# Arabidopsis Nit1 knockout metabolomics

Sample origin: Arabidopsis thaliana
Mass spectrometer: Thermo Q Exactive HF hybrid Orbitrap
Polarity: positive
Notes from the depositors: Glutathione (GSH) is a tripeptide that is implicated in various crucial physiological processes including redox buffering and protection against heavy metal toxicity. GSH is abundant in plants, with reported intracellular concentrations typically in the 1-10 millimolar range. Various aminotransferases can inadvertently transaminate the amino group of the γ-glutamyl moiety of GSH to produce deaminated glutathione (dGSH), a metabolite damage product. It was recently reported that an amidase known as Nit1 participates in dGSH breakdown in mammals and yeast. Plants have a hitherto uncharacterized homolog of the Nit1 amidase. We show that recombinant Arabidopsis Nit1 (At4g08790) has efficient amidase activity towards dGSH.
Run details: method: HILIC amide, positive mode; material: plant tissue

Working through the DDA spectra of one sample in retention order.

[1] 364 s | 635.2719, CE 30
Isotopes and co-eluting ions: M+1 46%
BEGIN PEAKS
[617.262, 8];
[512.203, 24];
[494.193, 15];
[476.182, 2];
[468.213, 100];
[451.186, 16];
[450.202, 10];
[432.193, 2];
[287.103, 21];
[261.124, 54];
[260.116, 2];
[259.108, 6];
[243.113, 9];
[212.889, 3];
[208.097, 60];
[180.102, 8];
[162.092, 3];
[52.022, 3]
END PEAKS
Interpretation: Likely formula C33H38N4O9 ([M+H]+, ion C33H39N4O9+).
Peak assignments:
- 617.262 C33H37N4O8+
- 512.203 C26H30N3O8+
- 494.193 C26H28N3O7+
- 468.213 C25H30N3O6+
- 451.186 C25H27N2O6+
- 450.202 C25H28N3O5+
- 287.103 C15H15N2O4+
- 261.124 C14H17N2O3+
- 259.108 C14H15N2O3+
- 243.113 C14H15N2O2+
- 208.097 C11H14NO3+
- 180.102 C10H14NO2+

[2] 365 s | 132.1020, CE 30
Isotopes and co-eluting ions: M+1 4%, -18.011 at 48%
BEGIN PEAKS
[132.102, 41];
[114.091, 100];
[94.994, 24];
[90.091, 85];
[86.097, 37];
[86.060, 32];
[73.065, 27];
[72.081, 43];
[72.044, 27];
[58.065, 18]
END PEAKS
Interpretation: Likely formula C6H13NO2 ([M+H]+, ion C6H14NO2+).
Peak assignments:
- 132.102 precursor
- 114.091 C6H12NO+
- 90.091 C4H12NO+
- 86.097 C5H12N+
- 86.060 C4H8NO+
- 73.065 C4H9O+
- 72.081 C4H10N+
- 72.044 C3H6NO+
- 58.065 C3H8N+
Candidates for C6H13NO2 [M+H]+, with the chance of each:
- N-(4-hydroxybutyl)acetamide, CC(=O)NCCCCO 0.48
- something else 0.52

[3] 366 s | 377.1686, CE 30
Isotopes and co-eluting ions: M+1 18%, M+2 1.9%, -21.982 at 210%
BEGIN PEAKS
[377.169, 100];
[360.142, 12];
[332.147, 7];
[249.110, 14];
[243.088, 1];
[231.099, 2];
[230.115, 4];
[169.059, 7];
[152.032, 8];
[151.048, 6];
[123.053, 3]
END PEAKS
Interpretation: Likely formula C17H26N2O6 ([M+Na]+, ion C17H26N2NaO6+).
Peak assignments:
- 377.169 precursor
- 360.142 C17H23NNaO6+
- 332.147 C16H23NNaO5+
- 249.110 C12H18NaO4+
- 231.099 C12H16NaO3+
- 230.115 C12H17NNaO2+
- 169.059 C5H10N2NaO3+
- 152.032 C5H7NNaO3+
- 151.048 C5H8N2NaO2+
- 123.053 C4H8N2NaO+
Candidates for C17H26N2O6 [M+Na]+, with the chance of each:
- NC(=O)CCC(NC(=O)CC1CCC(=O)C1CC=CCCO)C(=O)O (in silico) 0.19
- something else 0.81
